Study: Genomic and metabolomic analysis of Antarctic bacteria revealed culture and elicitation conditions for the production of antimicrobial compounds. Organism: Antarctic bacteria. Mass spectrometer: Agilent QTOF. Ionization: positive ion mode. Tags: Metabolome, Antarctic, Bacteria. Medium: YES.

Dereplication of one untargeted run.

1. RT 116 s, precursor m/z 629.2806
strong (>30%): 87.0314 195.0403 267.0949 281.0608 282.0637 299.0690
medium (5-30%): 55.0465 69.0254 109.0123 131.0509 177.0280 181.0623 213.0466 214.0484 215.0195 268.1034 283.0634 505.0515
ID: Unknown.

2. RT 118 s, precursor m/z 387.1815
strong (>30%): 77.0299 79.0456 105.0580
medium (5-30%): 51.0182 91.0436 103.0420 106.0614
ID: Not annotated.

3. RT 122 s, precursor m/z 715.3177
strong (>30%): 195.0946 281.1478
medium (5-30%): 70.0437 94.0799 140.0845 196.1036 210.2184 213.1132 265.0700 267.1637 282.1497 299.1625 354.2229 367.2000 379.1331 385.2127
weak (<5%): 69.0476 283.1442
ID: Unknown.

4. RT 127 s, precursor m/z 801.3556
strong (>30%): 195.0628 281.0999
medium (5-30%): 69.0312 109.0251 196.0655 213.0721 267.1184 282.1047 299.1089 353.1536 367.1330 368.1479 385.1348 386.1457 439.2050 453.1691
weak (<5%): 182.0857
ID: No confident match or formula.

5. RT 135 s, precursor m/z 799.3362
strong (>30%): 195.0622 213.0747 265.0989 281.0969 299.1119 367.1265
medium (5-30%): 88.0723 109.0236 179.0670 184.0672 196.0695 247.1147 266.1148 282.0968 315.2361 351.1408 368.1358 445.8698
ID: No confident match or formula.

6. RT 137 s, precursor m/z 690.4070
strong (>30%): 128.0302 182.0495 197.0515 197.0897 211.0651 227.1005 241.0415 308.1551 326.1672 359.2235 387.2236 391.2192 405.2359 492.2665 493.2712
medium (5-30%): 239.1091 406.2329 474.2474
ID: Not annotated.

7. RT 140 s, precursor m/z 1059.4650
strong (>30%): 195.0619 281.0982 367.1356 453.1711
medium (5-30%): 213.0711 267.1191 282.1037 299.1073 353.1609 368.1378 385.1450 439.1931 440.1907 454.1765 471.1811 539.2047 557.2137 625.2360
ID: No confident match or formula.

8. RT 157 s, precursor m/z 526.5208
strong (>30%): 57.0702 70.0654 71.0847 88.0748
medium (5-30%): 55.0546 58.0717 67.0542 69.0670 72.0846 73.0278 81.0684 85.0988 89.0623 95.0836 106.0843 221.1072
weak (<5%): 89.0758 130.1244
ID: Fragment formulas: 95.0836 C7H11+, 81.0684 C6H9+, 71.0847 C5H11+, 67.0542 C5H7+, 57.0702 C4H9+, 55.0546 C4H7+. Ion formula C33H68NO3+; adduct and structure open.

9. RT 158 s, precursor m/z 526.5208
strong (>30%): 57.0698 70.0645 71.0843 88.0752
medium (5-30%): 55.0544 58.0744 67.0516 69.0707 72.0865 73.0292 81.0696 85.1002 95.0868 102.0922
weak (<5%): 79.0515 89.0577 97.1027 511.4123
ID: Fragments: 71.0843 C5H11+, 57.0698 C4H9+. Ion formula C33H68NO3+; adduct and structure open.

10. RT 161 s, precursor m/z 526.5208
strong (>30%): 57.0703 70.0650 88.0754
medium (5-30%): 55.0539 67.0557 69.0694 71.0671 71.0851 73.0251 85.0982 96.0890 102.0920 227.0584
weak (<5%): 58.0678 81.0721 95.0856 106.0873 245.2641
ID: Assigned ions: 71.0851 C5H11+, 57.0703 C4H9+, 55.0539 C4H7+. Ion formula C33H68NO3+; adduct and structure open.

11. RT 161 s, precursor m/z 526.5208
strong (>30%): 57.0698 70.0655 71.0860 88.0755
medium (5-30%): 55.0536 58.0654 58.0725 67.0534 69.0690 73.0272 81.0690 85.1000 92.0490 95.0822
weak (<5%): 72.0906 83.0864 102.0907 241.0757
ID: Fragment formulas: 71.0860 C5H11+, 67.0534 C5H7+, 57.0698 C4H9+. Ion formula C33H68NO3+; adduct and structure open.

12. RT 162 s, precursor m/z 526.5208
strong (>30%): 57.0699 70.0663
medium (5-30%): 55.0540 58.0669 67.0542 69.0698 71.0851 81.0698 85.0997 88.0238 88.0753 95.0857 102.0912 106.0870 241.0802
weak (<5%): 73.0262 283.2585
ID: Fragments: 71.0851 C5H11+, 57.0699 C4H9+. Ion formula C33H68NO3+; adduct and structure open.

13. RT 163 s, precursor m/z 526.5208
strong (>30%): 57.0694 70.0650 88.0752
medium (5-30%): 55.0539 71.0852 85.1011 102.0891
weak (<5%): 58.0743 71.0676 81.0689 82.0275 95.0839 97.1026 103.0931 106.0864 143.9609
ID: Main product ions: 71.0852 C5H11+, 57.0694 C4H9+, 55.0539 C4H7+. Ion formula C33H68NO3+; adduct and structure open.

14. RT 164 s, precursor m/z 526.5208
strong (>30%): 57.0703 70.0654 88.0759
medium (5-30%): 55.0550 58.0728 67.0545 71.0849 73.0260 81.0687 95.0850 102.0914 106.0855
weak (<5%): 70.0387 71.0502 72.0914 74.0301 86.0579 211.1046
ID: Fragment formulas: 95.0850 C7H11+, 81.0687 C6H9+, 71.0849 C5H11+, 67.0545 C5H7+, 57.0703 C4H9+, 55.0550 C4H7+. Ion formula C33H68NO3+; adduct and structure open.

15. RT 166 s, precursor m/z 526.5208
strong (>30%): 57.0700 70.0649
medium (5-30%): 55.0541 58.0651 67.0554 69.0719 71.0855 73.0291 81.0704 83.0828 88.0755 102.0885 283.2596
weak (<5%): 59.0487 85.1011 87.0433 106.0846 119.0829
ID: Assigned ions: 81.0704 C6H9+, 73.0291 C3H5O2+, 71.0855 C5H11+, 67.0554 C5H7+, 57.0700 C4H9+, 55.0541 C4H7+. Ion formula C33H68NO3+; adduct and structure open.

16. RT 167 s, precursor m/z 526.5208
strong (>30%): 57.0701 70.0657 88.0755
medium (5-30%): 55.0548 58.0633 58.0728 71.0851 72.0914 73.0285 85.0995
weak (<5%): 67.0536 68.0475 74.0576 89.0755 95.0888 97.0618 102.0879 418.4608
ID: Main product ions: 71.0851 C5H11+, 57.0701 C4H9+, 55.0548 C4H7+. Ion formula C33H68NO3+; adduct and structure open.

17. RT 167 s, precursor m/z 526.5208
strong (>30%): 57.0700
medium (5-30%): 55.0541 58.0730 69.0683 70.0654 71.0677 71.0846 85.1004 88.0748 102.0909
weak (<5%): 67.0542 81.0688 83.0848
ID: Main product ions: 71.0846 C5H11+, 57.0700 C4H9+, 55.0541 C4H7+. Ion formula C33H68NO3+; adduct and structure open.

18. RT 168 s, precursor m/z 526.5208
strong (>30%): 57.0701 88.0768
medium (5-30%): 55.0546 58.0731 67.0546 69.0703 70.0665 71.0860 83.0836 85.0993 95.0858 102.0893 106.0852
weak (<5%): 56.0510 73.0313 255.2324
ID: Peaks explained: 71.0860 C5H11+, 67.0546 C5H7+, 57.0701 C4H9+. Ion formula C33H68NO3+; adduct and structure open.

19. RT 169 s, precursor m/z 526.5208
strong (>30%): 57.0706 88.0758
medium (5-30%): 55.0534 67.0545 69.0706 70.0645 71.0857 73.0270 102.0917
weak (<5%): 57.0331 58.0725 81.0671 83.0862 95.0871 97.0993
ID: Assigned ions: 73.0270 C3H5O2+, 71.0857 C5H11+, 69.0706 C5H9+, 67.0545 C5H7+, 57.0706 C4H9+, 55.0534 C4H7+. Ion formula C33H68NO3+; adduct and structure open.

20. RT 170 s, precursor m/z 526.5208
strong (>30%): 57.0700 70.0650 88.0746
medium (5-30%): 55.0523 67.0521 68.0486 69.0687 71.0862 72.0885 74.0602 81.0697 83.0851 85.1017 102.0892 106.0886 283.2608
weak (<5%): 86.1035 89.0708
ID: Assigned ions: 71.0862 C5H11+, 57.0700 C4H9+. Ion formula C33H68NO3+; adduct and structure open.

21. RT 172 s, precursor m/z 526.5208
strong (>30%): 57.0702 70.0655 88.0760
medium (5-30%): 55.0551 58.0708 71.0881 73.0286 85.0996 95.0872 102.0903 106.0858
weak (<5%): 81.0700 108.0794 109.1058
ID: Main product ions: 85.0996 C6H13+, 73.0286 C3H5O2+, 57.0702 C4H9+, 55.0551 C4H7+. Ion formula C33H68NO3+; adduct and structure open.

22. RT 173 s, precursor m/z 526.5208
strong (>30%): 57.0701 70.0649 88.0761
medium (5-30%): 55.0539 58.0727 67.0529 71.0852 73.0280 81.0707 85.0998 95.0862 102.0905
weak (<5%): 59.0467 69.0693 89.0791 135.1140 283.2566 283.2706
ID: Main product ions: 71.0852 C5H11+, 57.0701 C4H9+, 55.0539 C4H7+. Ion formula C33H68NO3+; adduct and structure open.

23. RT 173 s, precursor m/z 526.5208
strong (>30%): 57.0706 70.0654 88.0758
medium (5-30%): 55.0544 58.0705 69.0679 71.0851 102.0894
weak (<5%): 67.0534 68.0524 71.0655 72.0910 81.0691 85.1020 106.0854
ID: Fragments: 71.0851 C5H11+, 57.0706 C4H9+. Ion formula C33H68NO3+; adduct and structure open.

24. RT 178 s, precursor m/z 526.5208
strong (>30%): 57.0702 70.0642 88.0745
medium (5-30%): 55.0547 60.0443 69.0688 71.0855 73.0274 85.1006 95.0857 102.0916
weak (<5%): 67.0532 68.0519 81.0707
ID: Fragments: 85.1006 C6H13+, 73.0274 C3H5O2+, 71.0855 C5H11+, 69.0688 C5H9+, 57.0702 C4H9+, 55.0547 C4H7+. Ion formula C33H68NO3+; adduct and structure open.

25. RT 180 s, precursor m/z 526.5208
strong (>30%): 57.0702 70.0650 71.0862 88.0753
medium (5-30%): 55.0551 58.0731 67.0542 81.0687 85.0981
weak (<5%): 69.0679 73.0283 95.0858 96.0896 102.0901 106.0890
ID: Peaks explained: 81.0687 C6H9+, 71.0862 C5H11+, 57.0702 C4H9+, 55.0551 C4H7+. Ion formula C33H68NO3+; adduct and structure open.

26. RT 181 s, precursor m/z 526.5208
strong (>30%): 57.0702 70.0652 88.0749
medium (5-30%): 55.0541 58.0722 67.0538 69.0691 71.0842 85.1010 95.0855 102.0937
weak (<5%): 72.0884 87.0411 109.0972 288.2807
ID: Assigned ions: 71.0842 C5H11+, 57.0702 C4H9+. Ion formula C33H68NO3+; adduct and structure open.

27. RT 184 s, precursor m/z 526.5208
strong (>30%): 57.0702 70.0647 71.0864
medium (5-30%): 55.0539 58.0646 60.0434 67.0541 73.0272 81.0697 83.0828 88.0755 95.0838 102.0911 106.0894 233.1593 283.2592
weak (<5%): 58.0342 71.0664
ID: Peaks explained: 71.0864 C5H11+, 57.0702 C4H9+, 55.0539 C4H7+. Ion formula C33H68NO3+; adduct and structure open.

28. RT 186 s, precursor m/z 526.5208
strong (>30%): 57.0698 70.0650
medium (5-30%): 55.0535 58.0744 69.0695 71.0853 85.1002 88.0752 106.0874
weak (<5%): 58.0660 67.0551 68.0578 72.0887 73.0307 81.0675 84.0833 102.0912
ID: Assigned ions: 71.0853 C5H11+, 69.0695 C5H9+, 57.0698 C4H9+, 55.0535 C4H7+. Ion formula C33H68NO3+; adduct and structure open.

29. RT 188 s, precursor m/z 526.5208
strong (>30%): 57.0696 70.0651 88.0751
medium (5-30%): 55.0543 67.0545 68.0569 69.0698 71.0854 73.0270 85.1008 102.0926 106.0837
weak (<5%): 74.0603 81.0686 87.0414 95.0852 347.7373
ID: Fragment formulas: 85.1008 C6H13+, 71.0854 C5H11+, 57.0696 C4H9+, 55.0543 C4H7+. Ion formula C33H68NO3+; adduct and structure open.
